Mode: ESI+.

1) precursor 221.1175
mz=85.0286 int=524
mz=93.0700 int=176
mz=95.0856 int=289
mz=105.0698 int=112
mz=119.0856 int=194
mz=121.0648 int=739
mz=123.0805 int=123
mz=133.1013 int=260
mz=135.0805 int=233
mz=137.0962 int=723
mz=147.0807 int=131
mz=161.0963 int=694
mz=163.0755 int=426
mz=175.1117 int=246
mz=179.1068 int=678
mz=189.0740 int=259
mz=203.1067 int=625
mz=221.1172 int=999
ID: The ion is C13H17O3+. Estimated probability 1.00. RT 358 s.
Assigned peaks: 221.1172 C13H17O3+ precursor; 203.1067 C13H15O2+ (H2O lost); 179.1068 C11H15O2+ (C2H2O lost); 175.1117 C12H15O+ (CH2O2 lost); 163.0755 C10H11O2+ (C3H6O lost); 161.0963 C11H13O+ (C2H4O2 lost); 147.0807 C10H11O+ (C3H6O2 lost); 137.0962 C9H13O+ (C4H4O2 lost); 135.0805 C9H11O+ (C4H6O2 lost); 133.1013 C10H13+ (C3H4O3 lost); 123.0805 C8H11O+ (C5H6O2 lost); 121.0648 C8H9O+; 119.0856 C9H11+; 105.0698 C8H9+; 95.0856 C7H11+; 93.0700 C7H9+; 85.0286 C4H5O2+

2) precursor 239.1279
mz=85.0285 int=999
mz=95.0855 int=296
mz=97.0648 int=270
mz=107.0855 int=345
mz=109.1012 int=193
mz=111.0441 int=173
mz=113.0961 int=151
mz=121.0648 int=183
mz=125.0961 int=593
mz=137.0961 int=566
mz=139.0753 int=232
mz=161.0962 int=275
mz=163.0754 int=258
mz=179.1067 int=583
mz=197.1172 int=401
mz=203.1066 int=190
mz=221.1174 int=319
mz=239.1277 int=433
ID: The ion is C13H19O4+. Estimated probability 1.00. RT 358 s.
Assigned peaks: 239.1277 C13H19O4+ precursor; 221.1174 C13H17O3+ (H2O lost); 203.1066 C13H15O2+ (2 H2O lost); 197.1172 C11H17O3+ (C2H2O lost); 179.1067 C11H15O2+ (C2H4O2 lost); 163.0754 C10H11O2+ (C3H8O2 lost); 161.0962 C11H13O+ (C2H6O3 lost); 139.0753 C8H11O2+; 137.0961 C9H13O+; 125.0961 C8H13O+; 121.0648 C8H9O+; 113.0961 C7H13O+; 111.0441 C6H7O2+; 109.1012 C8H13+; 107.0855 C8H11+; 97.0648 C6H9O+; 95.0855 C7H11+; 85.0285 C4H5O2+

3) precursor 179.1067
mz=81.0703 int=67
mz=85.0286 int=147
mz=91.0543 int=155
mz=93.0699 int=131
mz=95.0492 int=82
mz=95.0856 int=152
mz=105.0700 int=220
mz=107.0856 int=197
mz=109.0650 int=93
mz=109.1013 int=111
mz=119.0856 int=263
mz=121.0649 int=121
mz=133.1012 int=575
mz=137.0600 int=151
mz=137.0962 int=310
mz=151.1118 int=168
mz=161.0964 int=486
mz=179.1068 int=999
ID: The ion is C11H15O2+. Possibly formed in the source. Estimated probability 1.00. May be an in-source fragment of scan 1. RT 359 s.
Assigned peaks: 179.1068 C11H15O2+ precursor; 161.0964 C11H13O+ (H2O lost); 151.1118 C10H15O+ (CO lost); 137.0962 C9H13O+ (C2H2O lost); 137.0600 C8H9O2+ (C3H6 lost); 133.1012 C10H13+ (CH2O2 lost); 121.0649 C8H9O+ (C3H6O lost); 119.0856 C9H11+ (C2H4O2 lost); 109.1013 C8H13+ (C3H2O2 lost); 109.0650 C7H9O+ (C4H6O lost); 107.0856 C8H11+ (C3H4O2 lost); 105.0700 C8H9+ (C3H6O2 lost); 95.0856 C7H11+ (C4H4O2 lost); 95.0492 C6H7O+ (C5H8O lost); 93.0699 C7H9+ (C4H6O2 lost); 91.0543 C7H7+ (C4H8O2 lost); 85.0286 C4H5O2+ (C7H10 lost); 81.0703 C6H9+ (C5H6O2 lost)

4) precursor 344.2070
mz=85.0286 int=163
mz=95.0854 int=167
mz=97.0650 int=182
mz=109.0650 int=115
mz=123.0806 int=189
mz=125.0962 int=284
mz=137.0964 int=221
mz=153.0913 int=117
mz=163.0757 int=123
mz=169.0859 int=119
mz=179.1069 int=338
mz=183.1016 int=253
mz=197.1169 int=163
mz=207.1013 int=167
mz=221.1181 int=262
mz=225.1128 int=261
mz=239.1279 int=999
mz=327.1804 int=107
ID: C17H30NO6+; most likely C17H26O6 as [M+NH4]+. No structure assigned. Estimated probability 0.78. RT 363 s.
Assigned peaks: 327.1804 C17H27O6+ (NH3 lost); 239.1279 C13H19O4+; 225.1128 C12H17O4+; 197.1169 C11H17O3+; 183.1016 C10H15O3+; 179.1069 C11H15O2+; 169.0859 C9H13O3+; 163.0757 C10H11O2+; 153.0913 C9H13O2+; 137.0964 C9H13O+; 125.0962 C8H13O+; 123.0806 C8H11O+; 109.0650 C7H9O+; 97.0650 C6H9O+; 95.0854 C7H11+; 85.0286 C4H5O2+

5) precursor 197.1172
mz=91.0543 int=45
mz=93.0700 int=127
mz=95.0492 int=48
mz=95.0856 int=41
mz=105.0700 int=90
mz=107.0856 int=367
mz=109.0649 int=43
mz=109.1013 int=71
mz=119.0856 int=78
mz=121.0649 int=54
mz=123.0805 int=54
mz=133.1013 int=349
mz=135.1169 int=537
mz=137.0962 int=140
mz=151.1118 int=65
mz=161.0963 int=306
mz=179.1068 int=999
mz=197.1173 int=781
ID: Level 2: Loliolide | C11H16O3 | [M+H]+ | CC1(C)CC(O)CC2(C)OC(=O)C=C12. (Benzofurans) Co-elutes with scan 4, which gives this ion as a fragment: possibly formed in the source. RT 365 s.
Assigned peaks: 197.1173 C11H17O3+ precursor; 179.1068 C11H15O2+ (H2O lost); 161.0963 C11H13O+ (2 H2O lost); 151.1118 C10H15O+ (CH2O2 lost); 137.0962 C9H13O+ (C2H4O2 lost); 135.1169 C10H15+ (CH2O3 lost); 133.1013 C10H13+ (CH2O2 + H2O lost); 123.0805 C8H11O+ (C3H6O2 lost); 121.0649 C8H9O+ (C3H8O2 lost); 119.0856 C9H11+ (C2H6O3 lost); 109.1013 C8H13+ (C3H4O3 lost); 109.0649 C7H9O+ (C4H8O2 lost); 107.0856 C8H11+ (C3H6O3 lost); 105.0700 C8H9+ (C3H8O3 lost); 95.0856 C7H11+; 95.0492 C6H7O+; 93.0700 C7H9+; 91.0543 C7H7+

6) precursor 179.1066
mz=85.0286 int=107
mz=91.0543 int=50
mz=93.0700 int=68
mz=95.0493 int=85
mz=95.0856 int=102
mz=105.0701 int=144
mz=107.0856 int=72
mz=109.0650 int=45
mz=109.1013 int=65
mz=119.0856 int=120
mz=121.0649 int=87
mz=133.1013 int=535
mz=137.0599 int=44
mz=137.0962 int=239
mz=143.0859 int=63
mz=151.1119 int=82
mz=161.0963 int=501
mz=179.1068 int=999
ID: The ion is C11H15O2+. Possibly formed in the source. Estimated probability 1.00. RT 368 s.
Assigned peaks: 179.1068 C11H15O2+ precursor; 161.0963 C11H13O+ (H2O lost); 151.1119 C10H15O+ (CO lost); 143.0859 C11H11+ (2 H2O lost); 137.0962 C9H13O+ (C2H2O lost); 137.0599 C8H9O2+ (C3H6 lost); 133.1013 C10H13+ (CH2O2 lost); 121.0649 C8H9O+ (C3H6O lost); 119.0856 C9H11+ (C2H4O2 lost); 109.1013 C8H13+ (C3H2O2 lost); 109.0650 C7H9O+ (C4H6O lost); 107.0856 C8H11+ (C3H4O2 lost); 105.0701 C8H9+ (C3H6O2 lost); 95.0856 C7H11+ (C4H4O2 lost); 95.0493 C6H7O+ (C5H8O lost); 93.0700 C7H9+ (C4H6O2 lost); 91.0543 C7H7+ (C4H8O2 lost); 85.0286 C4H5O2+ (C7H10 lost)

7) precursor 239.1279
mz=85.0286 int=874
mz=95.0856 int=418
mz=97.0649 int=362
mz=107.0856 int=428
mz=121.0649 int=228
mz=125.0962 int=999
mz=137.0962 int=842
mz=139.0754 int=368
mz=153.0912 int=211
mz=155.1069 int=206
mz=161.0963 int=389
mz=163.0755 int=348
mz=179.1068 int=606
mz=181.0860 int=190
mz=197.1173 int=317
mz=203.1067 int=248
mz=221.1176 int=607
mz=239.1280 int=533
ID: The ion is C13H19O4+. Estimated probability 1.00. RT 370 s.
Assigned peaks: 239.1280 C13H19O4+ precursor; 221.1176 C13H17O3+ (H2O lost); 203.1067 C13H15O2+ (2 H2O lost); 197.1173 C11H17O3+ (C2H2O lost); 181.0860 C10H13O3+ (C3H6O lost); 179.1068 C11H15O2+ (C2H4O2 lost); 163.0755 C10H11O2+ (C3H8O2 lost); 161.0963 C11H13O+ (C2H6O3 lost); 155.1069 C9H15O2+ (C4H4O2 lost); 153.0912 C9H13O2+ (C4H6O2 lost); 139.0754 C8H11O2+; 137.0962 C9H13O+; 125.0962 C8H13O+; 121.0649 C8H9O+; 107.0856 C8H11+; 97.0649 C6H9O+; 95.0856 C7H11+; 85.0286 C4H5O2+

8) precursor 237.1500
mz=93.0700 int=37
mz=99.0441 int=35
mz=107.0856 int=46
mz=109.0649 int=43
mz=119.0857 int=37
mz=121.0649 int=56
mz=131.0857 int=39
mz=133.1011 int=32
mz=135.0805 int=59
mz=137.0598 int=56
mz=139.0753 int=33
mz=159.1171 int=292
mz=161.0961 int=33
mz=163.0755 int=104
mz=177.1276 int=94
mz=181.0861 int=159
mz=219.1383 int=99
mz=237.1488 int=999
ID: C14H21O3+; most likely C14H20O3 as [M+H]+. No structure assigned. Estimated probability 0.90. RT 370 s.
Assigned peaks: 237.1488 C14H21O3+ precursor; 219.1383 C14H19O2+ (H2O lost); 181.0861 C10H13O3+ (C4H8 lost); 177.1276 C12H17O+ (C2H4O2 lost); 163.0755 C10H11O2+ (C4H10O lost); 161.0961 C11H13O+ (C3H8O2 lost); 159.1171 C12H15+ (C2H6O3 lost); 139.0753 C8H11O2+ (C6H10O lost); 137.0598 C8H9O2+; 135.0805 C9H11O+; 133.1011 C10H13+; 131.0857 C10H11+; 121.0649 C8H9O+; 119.0857 C9H11+; 109.0649 C7H9O+; 107.0856 C8H11+; 99.0441 C5H7O2+; 93.0700 C7H9+

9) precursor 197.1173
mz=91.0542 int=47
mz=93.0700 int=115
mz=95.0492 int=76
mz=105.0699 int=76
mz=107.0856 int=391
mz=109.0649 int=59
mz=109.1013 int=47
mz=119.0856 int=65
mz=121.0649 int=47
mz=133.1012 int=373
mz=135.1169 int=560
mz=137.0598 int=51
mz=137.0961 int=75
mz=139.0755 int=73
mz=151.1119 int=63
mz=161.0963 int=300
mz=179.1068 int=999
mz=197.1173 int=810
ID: C11H16O3, seen as [M+H]+. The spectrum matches Loliolide, CC1(C)CC(O)CC2(C)OC(=O)C=C12 (MSI level 2). Compound class: Organoheterocyclic compounds > Benzofurans. Co-elutes with scan 7, which gives this ion as a fragment: possibly formed in the source. RT 372 s.
Assigned peaks: 197.1173 C11H17O3+ precursor; 179.1068 C11H15O2+ (H2O lost); 161.0963 C11H13O+ (2 H2O lost); 151.1119 C10H15O+ (CH2O2 lost); 137.0961 C9H13O+ (C2H4O2 lost); 137.0598 C8H9O2+ (C3H8O lost); 135.1169 C10H15+ (CH2O3 lost); 133.1012 C10H13+ (CH2O2 + H2O lost); 121.0649 C8H9O+ (C3H8O2 lost); 119.0856 C9H11+ (C2H6O3 lost); 109.1013 C8H13+ (C3H4O3 lost); 109.0649 C7H9O+ (C4H8O2 lost); 107.0856 C8H11+ (C3H6O3 lost); 105.0699 C8H9+ (C3H8O3 lost); 95.0492 C6H7O+; 93.0700 C7H9+; 91.0542 C7H7+

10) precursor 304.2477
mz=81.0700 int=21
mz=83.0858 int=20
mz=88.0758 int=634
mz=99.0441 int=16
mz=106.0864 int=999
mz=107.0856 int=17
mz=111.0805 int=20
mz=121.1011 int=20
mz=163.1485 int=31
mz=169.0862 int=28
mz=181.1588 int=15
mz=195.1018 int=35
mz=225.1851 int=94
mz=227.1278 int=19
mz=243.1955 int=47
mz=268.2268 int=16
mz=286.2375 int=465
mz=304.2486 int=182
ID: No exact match. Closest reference: a known compound, O=C(CCCCCCCCCO)N(CCO)CCO ([M+H]+ 276.2169), shifted by +28.0313 (+C2H4). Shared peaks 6, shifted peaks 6. Formula C16H33NO4, [M+H]+. Suggests C2H4 more (chain two carbons longer, or two methyls). The scaffold is a hypothesis. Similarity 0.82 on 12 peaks. RT 373 s.
Assigned peaks: 304.2486 C16H34NO4+ precursor; 286.2375 C16H32NO3+ (H2O lost); 268.2268 C16H30NO2+ (2 H2O lost); 243.1955 C14H27O3+ (C2H7NO lost); 163.1485 C12H19+; 121.1011 C9H13+; 111.0805 C7H11O+; 107.0856 C8H11+; 106.0864 C4H12NO2+; 88.0758 C4H10NO+; 83.0858 C6H11+; 81.0700 C6H9+

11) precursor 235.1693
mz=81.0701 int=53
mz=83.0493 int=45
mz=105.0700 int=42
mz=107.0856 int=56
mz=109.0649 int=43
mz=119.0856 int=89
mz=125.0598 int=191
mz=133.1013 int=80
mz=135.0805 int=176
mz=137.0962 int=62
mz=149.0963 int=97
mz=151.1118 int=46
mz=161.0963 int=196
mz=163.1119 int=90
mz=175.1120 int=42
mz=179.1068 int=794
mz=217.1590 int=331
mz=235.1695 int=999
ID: The ion is C15H23O2+. Estimated probability 1.00. RT 376 s.
Assigned peaks: 235.1695 C15H23O2+ precursor; 217.1590 C15H21O+ (H2O lost); 179.1068 C11H15O2+ (C4H8 lost); 175.1120 C12H15O+ (C3H8O lost); 163.1119 C11H15O+ (C4H8O lost); 161.0963 C11H13O+ (C4H10O lost); 151.1118 C10H15O+ (C5H8O lost); 149.0963 C10H13O+ (C5H10O lost); 137.0962 C9H13O+ (C6H10O lost); 135.0805 C9H11O+; 133.1013 C10H13+; 125.0598 C7H9O2+; 119.0856 C9H11+; 109.0649 C7H9O+; 107.0856 C8H11+; 105.0700 C8H9+; 83.0493 C5H7O+; 81.0701 C6H9+

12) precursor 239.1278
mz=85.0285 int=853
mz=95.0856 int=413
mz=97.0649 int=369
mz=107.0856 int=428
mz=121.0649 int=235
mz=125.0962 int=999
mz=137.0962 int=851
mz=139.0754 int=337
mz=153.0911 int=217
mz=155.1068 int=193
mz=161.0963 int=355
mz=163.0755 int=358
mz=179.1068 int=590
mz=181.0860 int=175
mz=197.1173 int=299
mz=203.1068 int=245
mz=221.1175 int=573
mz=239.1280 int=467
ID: The ion is C13H19O4+. Estimated probability 1.00. RT 377 s.
Assigned peaks: 239.1280 C13H19O4+ precursor; 221.1175 C13H17O3+ (H2O lost); 203.1068 C13H15O2+ (2 H2O lost); 197.1173 C11H17O3+ (C2H2O lost); 181.0860 C10H13O3+ (C3H6O lost); 179.1068 C11H15O2+ (C2H4O2 lost); 163.0755 C10H11O2+ (C3H8O2 lost); 161.0963 C11H13O+ (C2H6O3 lost); 155.1068 C9H15O2+ (C4H4O2 lost); 153.0911 C9H13O2+ (C4H6O2 lost); 139.0754 C8H11O2+; 137.0962 C9H13O+; 125.0962 C8H13O+; 121.0649 C8H9O+; 107.0856 C8H11+; 97.0649 C6H9O+; 95.0856 C7H11+; 85.0285 C4H5O2+

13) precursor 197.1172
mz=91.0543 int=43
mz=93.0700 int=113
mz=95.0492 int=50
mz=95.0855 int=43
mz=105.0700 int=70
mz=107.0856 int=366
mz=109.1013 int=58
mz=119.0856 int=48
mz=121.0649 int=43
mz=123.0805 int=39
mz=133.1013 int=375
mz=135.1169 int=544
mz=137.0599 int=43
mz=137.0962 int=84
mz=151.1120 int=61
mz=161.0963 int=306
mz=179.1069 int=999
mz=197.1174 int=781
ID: Neutral formula C11H16O3 ([M+H]+); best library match Loliolide, SMILES CC1(C)CC(O)CC2(C)OC(=O)C=C12. (Organoheterocyclic compounds > Benzofurans) Possibly an in-source product of scan 12. RT 378 s.
Assigned peaks: 197.1174 C11H17O3+ precursor; 179.1069 C11H15O2+ (H2O lost); 161.0963 C11H13O+ (2 H2O lost); 151.1120 C10H15O+ (CH2O2 lost); 137.0962 C9H13O+ (C2H4O2 lost); 137.0599 C8H9O2+ (C3H8O lost); 135.1169 C10H15+ (CH2O3 lost); 133.1013 C10H13+ (CH2O2 + H2O lost); 123.0805 C8H11O+ (C3H6O2 lost); 121.0649 C8H9O+ (C3H8O2 lost); 119.0856 C9H11+ (C2H6O3 lost); 109.1013 C8H13+ (C3H4O3 lost); 107.0856 C8H11+ (C3H6O3 lost); 105.0700 C8H9+ (C3H8O3 lost); 95.0855 C7H11+; 95.0492 C6H7O+; 93.0700 C7H9+; 91.0543 C7H7+

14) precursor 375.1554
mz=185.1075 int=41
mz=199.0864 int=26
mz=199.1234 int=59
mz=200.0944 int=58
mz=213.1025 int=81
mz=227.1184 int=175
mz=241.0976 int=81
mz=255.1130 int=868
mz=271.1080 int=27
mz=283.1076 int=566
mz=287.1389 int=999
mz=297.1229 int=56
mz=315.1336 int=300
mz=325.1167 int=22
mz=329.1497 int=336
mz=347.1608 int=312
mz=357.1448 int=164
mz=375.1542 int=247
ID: C19H23N2O6+; most likely C19H22N2O6 as [M+H]+. No structure assigned. Estimated probability 0.91. RT 379 s.
Ranked candidates for C19H22N2O6 [M+H]+: COC(=O)CCc1c(C=O)[nH]c(C=C2NC(=O)C(CCC(=O)O)=C2C)c1C (in silico): 0.08; Cc1c(C=O)[nH]c(Cc2[nH]c(C=O)c(C)c2CCC(=O)O)c1CCC(=O)O: 0.04; COC(=O)CCc1c(C=C2NC(=O)C(C)=C2CCC(=O)O)[nH]c(C=O)c1C (in silico): 0.03; COC(=O)CCC1=C(C)C(=O)NC1=Cc1[nH]c(C=O)c(C)c1CCC(=O)O (in silico): 0.03; not listed: 0.82
Assigned peaks: 375.1542 C19H23N2O6+ precursor; 357.1448 C19H21N2O5+ (H2O lost); 347.1608 C18H23N2O5+ (CO lost); 329.1497 C18H21N2O4+ (CH2O2 lost); 315.1336 C17H19N2O4+ (C2H4O2 lost); 297.1229 C17H17N2O3+ (C2H6O3 lost); 287.1389 C16H19N2O3+ (C3H4O3 lost); 283.1076 C16H15N2O3+ (C3H8O3 lost); 255.1130 C15H15N2O2+; 241.0976 C14H13N2O2+; 227.1184 C14H15N2O+; 213.1025 C13H13N2O+; 199.1234 C13H15N2+; 185.1075 C12H13N2+

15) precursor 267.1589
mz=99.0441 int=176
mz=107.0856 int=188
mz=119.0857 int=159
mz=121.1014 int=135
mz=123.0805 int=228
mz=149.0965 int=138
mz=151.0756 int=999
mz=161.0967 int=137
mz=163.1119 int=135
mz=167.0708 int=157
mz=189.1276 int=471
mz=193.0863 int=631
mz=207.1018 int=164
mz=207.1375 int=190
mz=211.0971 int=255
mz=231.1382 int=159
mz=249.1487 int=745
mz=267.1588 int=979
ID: C15H23O4+; most likely C15H22O4 as [M+H]+. No structure assigned. Estimated probability 0.78. RT 380 s.
Assigned peaks: 267.1588 C15H23O4+ precursor; 249.1487 C15H21O3+ (H2O lost); 231.1382 C15H19O2+ (2 H2O lost); 211.0971 C11H15O4+ (C4H8 lost); 207.1375 C13H19O2+ (C2H4O2 lost); 207.1018 C12H15O3+ (C3H8O lost); 193.0863 C11H13O3+ (C4H10O lost); 189.1276 C13H17O+ (C2H6O3 lost); 167.0708 C9H11O3+; 163.1119 C11H15O+; 161.0967 C11H13O+; 151.0756 C9H11O2+; 149.0965 C10H13O+; 123.0805 C8H11O+; 121.1014 C9H13+; 119.0857 C9H11+; 107.0856 C8H11+; 99.0441 C5H7O2+

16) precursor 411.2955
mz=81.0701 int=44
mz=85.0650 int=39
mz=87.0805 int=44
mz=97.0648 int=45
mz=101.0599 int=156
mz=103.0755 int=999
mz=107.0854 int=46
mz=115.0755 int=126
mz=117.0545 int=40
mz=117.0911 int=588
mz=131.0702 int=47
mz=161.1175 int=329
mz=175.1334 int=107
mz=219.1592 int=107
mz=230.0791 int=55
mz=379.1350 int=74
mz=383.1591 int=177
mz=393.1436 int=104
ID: C20H43O8+; most likely C20H42O8 as [M+H]+. No structure assigned. Estimated probability 0.94. RT 382 s.
Ranked candidates for C20H42O8 [M+H]+: CC(O)COC(C)COC(C)COC(C)COC(C)COC(C)COCCO (in silico): 0.06; CC(CO)OCC(C)OCC(C)OCC(C)OCC(C)OCC(C)OCCO (in silico): 0.05; CCOCC(O)COC(C)COC(C)COC(C)COC(C)COC(C)CO: 0.03; not listed: 0.86
Assigned peaks: 219.1592 C11H23O4+; 175.1334 C9H19O3+; 161.1175 C8H17O3+; 131.0702 C6H11O3+; 117.0911 C6H13O2+; 117.0545 C5H9O3+; 115.0755 C6H11O2+; 107.0854 C8H11+; 103.0755 C5H11O2+; 101.0599 C5H9O2+; 97.0648 C6H9O+; 87.0805 C5H11O+; 81.0701 C6H9+

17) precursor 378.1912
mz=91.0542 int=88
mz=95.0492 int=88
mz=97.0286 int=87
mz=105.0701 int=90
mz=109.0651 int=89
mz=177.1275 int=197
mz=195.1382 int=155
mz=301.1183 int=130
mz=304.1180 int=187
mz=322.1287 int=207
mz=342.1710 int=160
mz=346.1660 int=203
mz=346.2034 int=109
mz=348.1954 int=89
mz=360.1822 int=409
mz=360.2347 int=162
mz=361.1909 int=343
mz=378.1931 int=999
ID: The ion is C20H28NO6+. Estimated probability 0.99. RT 382 s.
Assigned peaks: 378.1931 C20H28NO6+ precursor; 360.1822 C20H26NO5+ (H2O lost); 346.1660 C19H24NO5+ (CH4O lost); 342.1710 C20H24NO4+ (2 H2O lost); 322.1287 C16H20NO6+ (C4H8 lost); 304.1180 C16H18NO5+ (C4H10O lost); 195.1382 C12H19O2+; 177.1275 C12H17O+; 109.0651 C7H9O+; 105.0701 C8H9+; 97.0286 C5H5O2+; 95.0492 C6H7O+; 91.0542 C7H7+

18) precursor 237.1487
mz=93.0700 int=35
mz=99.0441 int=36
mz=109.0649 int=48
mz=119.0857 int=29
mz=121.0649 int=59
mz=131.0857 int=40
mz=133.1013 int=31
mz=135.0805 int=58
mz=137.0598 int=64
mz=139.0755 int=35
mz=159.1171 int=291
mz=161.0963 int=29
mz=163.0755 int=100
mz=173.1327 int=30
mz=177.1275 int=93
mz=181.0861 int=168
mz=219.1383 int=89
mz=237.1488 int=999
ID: The ion is C14H21O3+. Estimated probability 1.00. RT 383 s.
Assigned peaks: 237.1488 C14H21O3+ precursor; 219.1383 C14H19O2+ (H2O lost); 181.0861 C10H13O3+ (C4H8 lost); 177.1275 C12H17O+ (C2H4O2 lost); 173.1327 C13H17+ (CH2O2 + H2O lost); 163.0755 C10H11O2+ (C4H10O lost); 161.0963 C11H13O+ (C3H8O2 lost); 159.1171 C12H15+ (C2H6O3 lost); 139.0755 C8H11O2+ (C6H10O lost); 137.0598 C8H9O2+; 135.0805 C9H11O+; 133.1013 C10H13+; 131.0857 C10H11+; 121.0649 C8H9O+; 119.0857 C9H11+; 109.0649 C7H9O+; 99.0441 C5H7O2+; 93.0700 C7H9+

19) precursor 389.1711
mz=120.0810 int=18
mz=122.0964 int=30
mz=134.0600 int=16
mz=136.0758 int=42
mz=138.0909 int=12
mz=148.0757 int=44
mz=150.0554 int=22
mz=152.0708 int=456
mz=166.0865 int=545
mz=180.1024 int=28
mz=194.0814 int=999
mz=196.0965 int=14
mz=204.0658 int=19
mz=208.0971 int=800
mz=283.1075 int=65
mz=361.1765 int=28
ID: C20H25N2O6+; most likely C20H24N2O6 as [M+H]+. No structure assigned. Estimated probability 0.87. RT 383 s.
Ranked candidates for C20H24N2O6 [M+H]+: COC(=O)CCc1c(Cc2[nH]c(C=O)c(C)c2CCC(=O)O)[nH]c(C=O)c1C: 0.45; not listed: 0.55
Assigned peaks: 283.1075 C16H15N2O3+; 208.0971 C11H14NO3+; 194.0814 C10H12NO3+; 166.0865 C9H12NO2+; 152.0708 C8H10NO2+; 148.0757 C9H10NO+; 136.0758 C8H10NO+

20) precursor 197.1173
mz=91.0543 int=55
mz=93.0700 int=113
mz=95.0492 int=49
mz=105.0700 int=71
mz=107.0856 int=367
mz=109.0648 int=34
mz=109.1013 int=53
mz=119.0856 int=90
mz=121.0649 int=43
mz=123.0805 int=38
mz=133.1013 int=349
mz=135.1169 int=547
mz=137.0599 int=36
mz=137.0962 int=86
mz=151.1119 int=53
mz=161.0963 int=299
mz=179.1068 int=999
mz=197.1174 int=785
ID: [M+H]+ of Loliolide (C11H16O3); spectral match. CC1(C)CC(O)CC2(C)OC(=O)C=C12. Compound class: Organoheterocyclic compounds / Benzofurans. RT 384 s.
Assigned peaks: 197.1174 C11H17O3+ precursor; 179.1068 C11H15O2+ (H2O lost); 161.0963 C11H13O+ (2 H2O lost); 151.1119 C10H15O+ (CH2O2 lost); 137.0962 C9H13O+ (C2H4O2 lost); 137.0599 C8H9O2+ (C3H8O lost); 135.1169 C10H15+ (CH2O3 lost); 133.1013 C10H13+ (CH2O2 + H2O lost); 123.0805 C8H11O+ (C3H6O2 lost); 121.0649 C8H9O+ (C3H8O2 lost); 119.0856 C9H11+ (C2H6O3 lost); 109.1013 C8H13+ (C3H4O3 lost); 109.0648 C7H9O+ (C4H8O2 lost); 107.0856 C8H11+ (C3H6O3 lost); 105.0700 C8H9+ (C3H8O3 lost); 95.0492 C6H7O+; 93.0700 C7H9+; 91.0543 C7H7+

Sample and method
Organism or sample type: Pseudo-nitzschia hasleana
MS platform: Q-Exactive
Preparation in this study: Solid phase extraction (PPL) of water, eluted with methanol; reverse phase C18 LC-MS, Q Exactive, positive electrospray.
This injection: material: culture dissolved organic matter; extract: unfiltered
Title: Pseudonitzschia Metabolomes
